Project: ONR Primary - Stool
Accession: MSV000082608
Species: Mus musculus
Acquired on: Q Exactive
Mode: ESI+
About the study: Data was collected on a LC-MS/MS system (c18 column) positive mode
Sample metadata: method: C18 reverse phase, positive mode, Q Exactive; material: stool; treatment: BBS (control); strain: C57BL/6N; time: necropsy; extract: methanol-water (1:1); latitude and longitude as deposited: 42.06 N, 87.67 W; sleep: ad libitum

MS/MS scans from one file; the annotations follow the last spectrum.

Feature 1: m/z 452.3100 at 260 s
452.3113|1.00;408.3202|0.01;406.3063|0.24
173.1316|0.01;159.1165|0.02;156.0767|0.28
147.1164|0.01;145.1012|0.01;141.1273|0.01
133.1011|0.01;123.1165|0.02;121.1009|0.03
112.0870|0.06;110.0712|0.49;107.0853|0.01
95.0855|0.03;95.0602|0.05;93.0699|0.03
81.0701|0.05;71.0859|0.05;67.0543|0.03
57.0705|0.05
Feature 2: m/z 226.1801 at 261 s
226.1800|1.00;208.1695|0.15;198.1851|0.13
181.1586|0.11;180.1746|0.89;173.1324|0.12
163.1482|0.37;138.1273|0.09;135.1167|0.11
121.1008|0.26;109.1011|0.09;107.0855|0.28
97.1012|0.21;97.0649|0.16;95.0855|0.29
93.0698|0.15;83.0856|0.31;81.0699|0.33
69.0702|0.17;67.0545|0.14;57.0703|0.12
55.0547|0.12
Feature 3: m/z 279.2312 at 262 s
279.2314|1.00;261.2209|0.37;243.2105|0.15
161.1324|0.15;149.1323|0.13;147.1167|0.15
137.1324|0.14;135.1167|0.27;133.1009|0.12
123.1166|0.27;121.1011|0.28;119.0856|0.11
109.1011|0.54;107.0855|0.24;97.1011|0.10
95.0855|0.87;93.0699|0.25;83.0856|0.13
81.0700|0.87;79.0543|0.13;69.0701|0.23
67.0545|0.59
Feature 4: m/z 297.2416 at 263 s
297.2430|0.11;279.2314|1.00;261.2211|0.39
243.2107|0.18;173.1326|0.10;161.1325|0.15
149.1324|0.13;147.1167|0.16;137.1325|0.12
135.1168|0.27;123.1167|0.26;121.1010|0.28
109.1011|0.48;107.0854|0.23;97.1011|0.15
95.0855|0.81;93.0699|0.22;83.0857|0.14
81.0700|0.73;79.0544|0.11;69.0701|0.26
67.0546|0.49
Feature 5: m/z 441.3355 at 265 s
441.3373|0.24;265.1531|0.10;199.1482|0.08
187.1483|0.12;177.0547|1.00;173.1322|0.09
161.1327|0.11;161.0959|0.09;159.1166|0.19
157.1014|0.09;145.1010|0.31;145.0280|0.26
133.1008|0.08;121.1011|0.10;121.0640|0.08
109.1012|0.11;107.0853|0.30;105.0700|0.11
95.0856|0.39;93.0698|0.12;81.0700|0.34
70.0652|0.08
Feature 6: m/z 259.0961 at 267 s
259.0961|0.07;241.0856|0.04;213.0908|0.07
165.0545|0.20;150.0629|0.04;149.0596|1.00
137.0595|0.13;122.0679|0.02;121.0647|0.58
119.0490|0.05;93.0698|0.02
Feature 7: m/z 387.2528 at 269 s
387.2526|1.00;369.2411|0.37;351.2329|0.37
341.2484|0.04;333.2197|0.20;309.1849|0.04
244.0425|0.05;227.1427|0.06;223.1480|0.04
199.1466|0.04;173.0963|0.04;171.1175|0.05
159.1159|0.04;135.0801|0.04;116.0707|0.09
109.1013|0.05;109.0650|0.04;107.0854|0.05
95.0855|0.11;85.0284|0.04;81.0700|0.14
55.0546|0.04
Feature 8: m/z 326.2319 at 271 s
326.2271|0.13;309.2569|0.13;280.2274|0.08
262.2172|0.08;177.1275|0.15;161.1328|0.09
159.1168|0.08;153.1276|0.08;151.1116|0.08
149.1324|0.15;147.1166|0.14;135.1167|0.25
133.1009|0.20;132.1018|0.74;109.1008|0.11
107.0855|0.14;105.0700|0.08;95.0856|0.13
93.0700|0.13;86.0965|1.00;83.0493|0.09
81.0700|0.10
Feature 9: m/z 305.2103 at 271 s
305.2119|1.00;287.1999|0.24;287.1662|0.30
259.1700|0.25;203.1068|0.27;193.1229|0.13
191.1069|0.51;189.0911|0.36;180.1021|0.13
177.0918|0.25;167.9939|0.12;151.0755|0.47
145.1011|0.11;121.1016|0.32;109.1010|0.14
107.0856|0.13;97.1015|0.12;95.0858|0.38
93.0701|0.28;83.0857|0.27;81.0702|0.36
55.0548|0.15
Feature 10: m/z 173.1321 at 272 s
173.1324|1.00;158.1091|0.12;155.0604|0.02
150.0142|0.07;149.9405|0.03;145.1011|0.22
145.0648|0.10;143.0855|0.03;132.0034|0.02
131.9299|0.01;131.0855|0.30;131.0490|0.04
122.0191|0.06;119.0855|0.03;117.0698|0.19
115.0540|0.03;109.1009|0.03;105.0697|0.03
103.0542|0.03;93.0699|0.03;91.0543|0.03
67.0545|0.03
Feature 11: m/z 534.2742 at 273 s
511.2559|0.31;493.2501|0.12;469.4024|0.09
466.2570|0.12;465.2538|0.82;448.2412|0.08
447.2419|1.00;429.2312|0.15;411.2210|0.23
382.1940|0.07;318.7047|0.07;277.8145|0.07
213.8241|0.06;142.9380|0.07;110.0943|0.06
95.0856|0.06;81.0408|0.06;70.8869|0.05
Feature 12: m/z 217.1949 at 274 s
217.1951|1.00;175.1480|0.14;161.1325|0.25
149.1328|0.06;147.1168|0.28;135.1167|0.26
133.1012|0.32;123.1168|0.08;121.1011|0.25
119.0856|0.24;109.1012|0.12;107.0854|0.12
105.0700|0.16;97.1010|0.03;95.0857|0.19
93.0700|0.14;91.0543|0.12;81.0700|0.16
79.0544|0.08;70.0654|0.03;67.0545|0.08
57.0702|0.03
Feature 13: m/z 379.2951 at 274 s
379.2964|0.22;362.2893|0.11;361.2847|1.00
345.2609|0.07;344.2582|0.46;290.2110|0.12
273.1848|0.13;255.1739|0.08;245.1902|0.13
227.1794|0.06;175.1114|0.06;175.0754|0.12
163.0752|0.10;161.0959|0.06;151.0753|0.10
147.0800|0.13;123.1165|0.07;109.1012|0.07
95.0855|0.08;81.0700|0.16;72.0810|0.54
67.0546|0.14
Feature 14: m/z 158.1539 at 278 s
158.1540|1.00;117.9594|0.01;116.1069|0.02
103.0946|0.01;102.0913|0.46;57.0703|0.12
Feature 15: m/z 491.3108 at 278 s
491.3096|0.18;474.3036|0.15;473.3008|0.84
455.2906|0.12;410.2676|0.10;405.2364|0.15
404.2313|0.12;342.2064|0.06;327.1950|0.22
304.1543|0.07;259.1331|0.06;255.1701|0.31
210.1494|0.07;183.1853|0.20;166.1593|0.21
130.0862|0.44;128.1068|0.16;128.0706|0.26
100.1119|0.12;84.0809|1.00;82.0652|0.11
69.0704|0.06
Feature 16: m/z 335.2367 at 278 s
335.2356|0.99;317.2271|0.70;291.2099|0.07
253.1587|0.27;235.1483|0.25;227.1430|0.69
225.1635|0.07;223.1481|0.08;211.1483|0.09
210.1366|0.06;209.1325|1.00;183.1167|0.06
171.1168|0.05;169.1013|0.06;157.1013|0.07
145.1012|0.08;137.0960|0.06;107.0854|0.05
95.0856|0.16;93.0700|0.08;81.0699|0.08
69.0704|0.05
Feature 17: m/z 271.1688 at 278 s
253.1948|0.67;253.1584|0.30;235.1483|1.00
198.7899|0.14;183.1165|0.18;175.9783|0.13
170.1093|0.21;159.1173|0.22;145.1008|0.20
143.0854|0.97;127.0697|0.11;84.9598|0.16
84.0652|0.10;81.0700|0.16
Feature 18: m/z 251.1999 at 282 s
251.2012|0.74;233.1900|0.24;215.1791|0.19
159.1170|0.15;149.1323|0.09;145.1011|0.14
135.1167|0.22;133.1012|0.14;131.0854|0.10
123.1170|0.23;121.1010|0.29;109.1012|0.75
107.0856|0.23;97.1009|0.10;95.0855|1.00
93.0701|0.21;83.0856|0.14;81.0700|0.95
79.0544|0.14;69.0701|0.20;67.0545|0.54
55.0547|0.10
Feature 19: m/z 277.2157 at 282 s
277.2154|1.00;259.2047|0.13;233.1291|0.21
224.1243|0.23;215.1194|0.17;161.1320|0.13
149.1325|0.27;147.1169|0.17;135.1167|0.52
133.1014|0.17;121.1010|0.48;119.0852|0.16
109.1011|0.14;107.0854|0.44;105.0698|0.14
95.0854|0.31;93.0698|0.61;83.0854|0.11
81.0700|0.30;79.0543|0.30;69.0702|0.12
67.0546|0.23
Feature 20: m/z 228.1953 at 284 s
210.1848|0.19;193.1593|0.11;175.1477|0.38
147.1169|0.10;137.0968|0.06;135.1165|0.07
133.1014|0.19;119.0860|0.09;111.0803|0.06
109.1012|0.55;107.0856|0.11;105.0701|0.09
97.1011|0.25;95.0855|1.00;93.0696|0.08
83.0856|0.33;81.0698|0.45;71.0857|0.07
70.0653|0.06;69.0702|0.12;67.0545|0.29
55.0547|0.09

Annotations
1 (452.3100): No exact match. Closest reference: His-CA, CC(CCC(=O)NC(Cc1c[nH]cn1)C(=O)O)C1CCC2C3C(O)CC4CC(O)CCC4(C)C3CC(O)C12C ([M+H-H2O]+ 528.3432), shifted by -76.0313 (-C6H4). Ion formula C24H42N3O5+. Treat the relationship as a lead only.
Annotated peaks: 57.0705 C4H9+ | 67.0543 C5H7+ | 71.0859 C5H11+ | 81.0701 C6H9+ | 93.0699 C7H9+ | 95.0602 C5H7N2+ | 95.0855 C7H11+ | 107.0853 C8H11+ | 110.0712 C5H8N3+ | 112.0870 C5H10N3+ | 121.1009 C9H13+ | 123.1165 C9H15+ | 133.1011 C10H13+ | 145.1012 C11H13+ | 147.1164 C11H15+ | 156.0767 C6H10N3O2+ | 159.1165 C12H15+ | 452.3113 precursor
2 (226.1801): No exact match. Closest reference: FA 13:1;O2 ([M+H-H2O]+ 227.1642), shifted by -0.9840 (+HN -O). That gives C13H24NO2+. Probably O replaced by NH (such as acid to amide); the site is not known. The formula is firmer than the structure.
Annotated peaks: 55.0547 C4H7+ | 57.0703 C4H9+ | 67.0545 C5H7+ | 69.0702 C5H9+ | 81.0699 C6H9+ | 83.0856 C6H11+ | 93.0698 C7H9+ | 95.0855 C7H11+ | 97.0649 C6H9O+ | 97.1012 C7H13+ | 107.0855 C8H11+ | 109.1011 C8H13+ | 121.1008 C9H13+ | 135.1167 C10H15+ (loss of C3H9NO2) | 138.1273 C9H16N+ (loss of C4H8O2) | 163.1482 C12H19+ (loss of CH5NO2) | 180.1746 C12H22N+ (loss of CH2O2) | 181.1586 C12H21O+ (loss of CH3NO) | 226.1800 precursor
3 (279.2312): Composition C18H31O2+; not identified further. Likely class: Fatty Acyls.
Annotated peaks: 67.0545 C5H7+ | 69.0701 C5H9+ | 79.0543 C6H7+ | 81.0700 C6H9+ | 83.0856 C6H11+ | 93.0699 C7H9+ | 95.0855 C7H11+ | 97.1011 C7H13+ | 107.0855 C8H11+ | 109.1011 C8H13+ | 119.0856 C9H11+ | 121.1011 C9H13+ | 123.1166 C9H15+ | 133.1009 C10H13+ | 135.1167 C10H15+ | 137.1324 C10H17+ | 147.1167 C11H15+ | 149.1323 C11H17+ | 161.1324 C12H17+ | 243.2105 C18H27+ (loss of 2 H2O) | 261.2209 C18H29O+ (loss of H2O) | 279.2314 precursor
4 (297.2416): Composition C18H33O3+; not identified further. Confidence 1.00.
Annotated peaks: 67.0546 C5H7+ | 69.0701 C5H9+ | 79.0544 C6H7+ | 81.0700 C6H9+ | 83.0857 C6H11+ | 93.0699 C7H9+ | 95.0855 C7H11+ | 97.1011 C7H13+ | 107.0854 C8H11+ | 109.1011 C8H13+ | 121.1010 C9H13+ | 123.1167 C9H15+ | 135.1168 C10H15+ | 137.1325 C10H17+ | 147.1167 C11H15+ | 149.1324 C11H17+ | 161.1325 C12H17+ | 243.2107 C18H27+ (loss of 3 H2O) | 261.2211 C18H29O+ (loss of 2 H2O) | 279.2314 C18H31O2+ (loss of H2O) | 297.2430 precursor
5 (441.3355): Composition C29H45O3+; not identified further. Confidence 0.99.
Annotated peaks: 81.0700 C6H9+ | 93.0698 C7H9+ | 95.0856 C7H11+ | 105.0700 C8H9+ | 107.0853 C8H11+ | 109.1012 C8H13+ | 121.0640 C8H9O+ | 121.1011 C9H13+ | 133.1008 C10H13+ | 145.0280 C9H5O2+ | 145.1010 C11H13+ | 157.1014 C12H13+ | 159.1166 C12H15+ | 161.0959 C11H13O+ | 161.1327 C12H17+ | 173.1322 C13H17+ | 177.0547 C10H9O3+ | 187.1483 C14H19+ | 199.1482 C15H19+ | 441.3373 precursor
6 (259.0961): O-Desmethylangolensin, CC(C(=O)c1ccc(O)cc1O)c1ccc(O)cc1; C15H14O4, [M+H]+. No standard was run. Likely class: Stilbenes.
Candidates for C15H14O4 [M+H]+, with the chance of each: O-Desmethylangolensin, CC(C(=O)c1ccc(O)cc1O)c1ccc(O)cc1: 0.97 | none of these: 0.03
Annotated peaks: 119.0490 C8H7O+ | 121.0647 C8H9O+ (*C(C)c1ccc(O)cc1) | 137.0595 C8H9O2+ | 149.0596 C9H9O2+ (*C(=O)C(C)c1ccc(O)cc1) | 165.0545 C9H9O3+ (*C(C)C(=O)c1ccc(O)cc1O) | 213.0908 C14H13O2+ (loss of CH2O2) | 259.0961 precursor
7 (387.2528): Composition C24H35O4+; not identified further. Likely class: Steroids and steroid derivatives. Confidence 0.99.
Annotated peaks: 55.0546 C4H7+ | 81.0700 C6H9+ | 85.0284 C4H5O2+ | 95.0855 C7H11+ | 107.0854 C8H11+ | 109.0650 C7H9O+ | 109.1013 C8H13+ | 135.0801 C9H11O+ | 159.1159 C12H15+ | 171.1175 C13H15+ | 173.0963 C12H13O+ | 223.1480 C17H19+ | 227.1427 C16H19O+ | 309.1849 C21H25O2+ (loss of C3H10O2) | 333.2197 C24H29O+ (loss of 3 H2O) | 341.2484 C23H33O2+ (loss of CH2O2) | 351.2329 C24H31O2+ (loss of 2 H2O) | 369.2411 C24H33O3+ (loss of H2O) | 387.2526 precursor
8 (326.2319): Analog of JA-L-Ile (CCC=CCC1C(=O)CCC1CC(=O)NC(C(=O)O)C(C)CC); mass difference +2.0157, +H2. Formula C18H31NO4, [M+H]+. The scaffold is a hypothesis.
Annotated peaks: 81.0700 C6H9+ | 83.0493 C5H7O+ | 86.0965 C5H12N+ | 93.0700 C7H9+ | 95.0856 C7H11+ | 105.0700 C8H9+ | 107.0855 C8H11+ | 109.1008 C8H13+ | 132.1018 C6H14NO2+ | 133.1009 C10H13+ | 135.1167 C10H15+ | 147.1166 C11H15+ | 149.1324 C11H17+ | 151.1116 C10H15O+ | 153.1276 C10H17O+ | 177.1275 C12H17O+ | 262.2172 C17H28NO+ (loss of CH2O2 + H2O) | 280.2274 C17H30NO2+ (loss of CH2O2)
9 (305.2103): Tentative composition C19H29O3+.
Annotated peaks: 55.0548 C4H7+ | 81.0702 C6H9+ | 83.0857 C6H11+ | 93.0701 C7H9+ | 95.0858 C7H11+ | 97.1015 C7H13+ | 107.0856 C8H11+ | 109.1010 C8H13+ | 121.1016 C9H13+ | 145.1011 C11H13+ | 151.0755 C9H11O2+ | 177.0918 C11H13O2+ | 189.0911 C12H13O2+ | 191.1069 C12H15O2+ | 193.1229 C12H17O2+ | 203.1068 C13H15O2+ | 259.1700 C17H23O2+ (loss of C2H6O) | 287.1999 C19H27O2+ (loss of H2O) | 305.2119 precursor
10 (173.1321): Composition C13H17+; not identified further. Confidence 1.00.
Candidates, with the chance of each: 4,6,7-trimethyl-1,2,3,4-tetrahydronaphthalen-1-ol, Cc1cc2c(cc1C)C(O)CCC2C as [M+H-H2O]+: 0.10 | 2,2,4,7-tetramethyl-1,3-dihydroinden-1-ol, Cc1ccc(C)c2c1CC(C)(C)C2O as [M+H-H2O]+: 0.04 | 1,1,6-Trimethyl-1,2-dihydronaphthalene, Cc1ccc2c(c1)C=CCC2(C)C as [M+H]+: 0.03 | none of these: 0.83
Annotated peaks: 67.0545 C5H7+ | 91.0543 C7H7+ (loss of C6H10) | 93.0699 C7H9+ (loss of C6H8) | 103.0542 C8H7+ (loss of C5H10) | 105.0697 C8H9+ (loss of C5H8) | 109.1009 C8H13+ (loss of C5H4) | 115.0540 C9H7+ (loss of C4H10) | 117.0698 C9H9+ (loss of C4H8) | 119.0855 C9H11+ (loss of C4H6) | 131.0855 C10H11+ (loss of C3H6) | 143.0855 C11H11+ (loss of C2H6) | 145.1011 C11H13+ (loss of C2H4) | 158.1091 C12H14+• | 173.1324 precursor
11 (534.2742): Unassigned.
12 (217.1949): Composition C16H25+; not identified further. Confidence 1.00.
Annotated peaks: 57.0702 C4H9+ | 67.0545 C5H7+ | 79.0544 C6H7+ | 81.0700 C6H9+ | 91.0543 C7H7+ | 93.0700 C7H9+ | 95.0857 C7H11+ | 97.1010 C7H13+ | 105.0700 C8H9+ | 107.0854 C8H11+ | 109.1012 C8H13+ | 119.0856 C9H11+ (loss of C7H14) | 121.1011 C9H13+ (loss of C7H12) | 123.1168 C9H15+ (loss of C7H10) | 133.1012 C10H13+ (loss of C6H12) | 135.1167 C10H15+ (loss of C6H10) | 147.1168 C11H15+ (loss of C5H10) | 149.1328 C11H17+ (loss of C5H8) | 161.1325 C12H17+ (loss of C4H8) | 175.1480 C13H19+ (loss of C3H6) | 217.1951 precursor
13 (379.2951): Likely formula C22H38N2O3 ([M+H]+, ion C22H39N2O3+).
Annotated peaks: 67.0546 C5H7+ | 72.0810 C4H10N+ | 81.0700 C6H9+ | 95.0855 C7H11+ | 109.1012 C8H13+ | 123.1165 C9H15+ | 147.0800 C10H11O+ | 151.0753 C9H11O2+ | 161.0959 C11H13O+ | 163.0752 C10H11O2+ | 175.0754 C11H11O2+ | 175.1114 C12H15O+ | 245.1902 C17H25O+ | 290.2110 C18H28NO2+ (loss of C4H11NO) | 344.2582 C22H34NO2+ (loss of H2O + NH3) | 361.2847 C22H37N2O2+ (loss of H2O) | 379.2964 precursor
14 (158.1539): Likely formula C9H19NO ([M+H]+, ion C9H20NO+).
Annotated peaks: 57.0703 C4H9+ | 102.0913 C5H12NO+ (loss of C4H8) | 158.1540 precursor
15 (491.3108): Tentative composition C27H43N2O6+.
Annotated peaks: 69.0704 C5H9+ | 82.0652 C5H8N+ | 84.0809 C5H10N+ | 100.1119 C6H14N+ | 128.0706 C6H10NO2+ | 128.1068 C7H14NO+ | 130.0862 C6H12NO2+ | 166.1593 C11H20N+ | 183.1853 C11H23N2+ | 210.1494 C12H20NO2+ | 255.1701 C13H23N2O3+ | 259.1331 C16H19O3+ | 304.1543 C17H22NO4+ | 327.1950 C21H27O3+ | 342.2064 C21H28NO3+ | 404.2313 C22H32N2O5+• | 405.2364 C22H33N2O5+ (loss of C5H10O) | 410.2676 C26H36NO3+ (loss of CH7NO3) | 455.2906 C27H39N2O4+ (loss of 2 H2O) | 473.3008 C27H41N2O5+ (loss of H2O) | 491.3096 precursor
16 (335.2367): Tentative composition C24H31O+.
Annotated peaks: 69.0704 C5H9+ | 81.0699 C6H9+ | 93.0700 C7H9+ | 95.0856 C7H11+ | 107.0854 C8H11+ | 137.0960 C9H13O+ | 145.1012 C11H13+ | 157.1013 C12H13+ | 169.1013 C13H13+ | 171.1168 C13H15+ | 183.1167 C14H15+ | 209.1325 C16H17+ | 211.1483 C16H19+ | 223.1481 C17H19+ | 225.1635 C17H21+ | 227.1430 C16H19O+ | 235.1483 C18H19+ | 253.1587 C18H21O+ (loss of C6H10) | 291.2099 C22H27+ (loss of C2H4O) | 317.2271 C24H29+ (loss of H2O) | 335.2356 precursor
17 (271.1688): Composition C18H23O2+; not identified further.
Candidates for C18H22O2 [M+H]+, with the chance of each: 3beta-Hydroxy-5,7,9-estratrien-17-one, CC12CCc3c(ccc4c3CCC(O)C4)C1CCC2=O: 0.42 | none of these: 0.58
Annotated peaks: 81.0700 C6H9+ | 143.0854 C11H11+ | 145.1008 C11H13+ | 159.1173 C12H15+ | 170.1093 C13H14+• | 183.1165 C14H15+ (loss of C4H8O2) | 235.1483 C18H19+ (loss of 2 H2O) | 253.1584 C18H21O+ (loss of H2O)
18 (251.1999): Composition C16H27O2+; not identified further.
Annotated peaks: 55.0547 C4H7+ | 67.0545 C5H7+ | 69.0701 C5H9+ | 79.0544 C6H7+ | 81.0700 C6H9+ | 83.0856 C6H11+ | 93.0701 C7H9+ | 95.0855 C7H11+ | 97.1009 C7H13+ | 107.0856 C8H11+ | 109.1012 C8H13+ | 121.1010 C9H13+ | 123.1170 C9H15+ | 131.0854 C10H11+ | 133.1012 C10H13+ | 135.1167 C10H15+ | 149.1323 C11H17+ | 215.1791 C16H23+ (loss of 2 H2O) | 233.1900 C16H25O+ (loss of H2O) | 251.2012 precursor
19 (277.2157): Composition C18H29O2+; not identified further.
Annotated peaks: 67.0546 C5H7+ | 69.0702 C5H9+ | 79.0543 C6H7+ | 81.0700 C6H9+ | 83.0854 C6H11+ | 93.0698 C7H9+ | 95.0854 C7H11+ | 105.0698 C8H9+ | 107.0854 C8H11+ | 109.1011 C8H13+ | 119.0852 C9H11+ | 121.1010 C9H13+ | 133.1014 C10H13+ | 135.1167 C10H15+ | 147.1169 C11H15+ | 149.1325 C11H17+ | 161.1320 C12H17+ | 259.2047 C18H27O+ (loss of H2O) | 277.2154 precursor
20 (228.1953): Composition C13H26NO2+; not identified further. Confidence 1.00.
Annotated peaks: 55.0547 C4H7+ | 67.0545 C5H7+ | 69.0702 C5H9+ | 70.0653 C4H8N+ | 71.0857 C5H11+ | 81.0698 C6H9+ | 83.0856 C6H11+ | 93.0696 C7H9+ | 95.0855 C7H11+ | 97.1011 C7H13+ | 105.0701 C8H9+ | 107.0856 C8H11+ | 109.1012 C8H13+ | 111.0803 C7H11O+ | 119.0860 C9H11+ | 133.1014 C10H13+ (loss of C3H13NO2) | 135.1165 C10H15+ (loss of C3H11NO2) | 147.1169 C11H15+ (loss of C2H11NO2) | 175.1477 C13H19+ (loss of 2 H2O + NH3) | 193.1593 C13H21O+ (loss of H2O + NH3) | 210.1848 C13H24NO+ (loss of H2O)
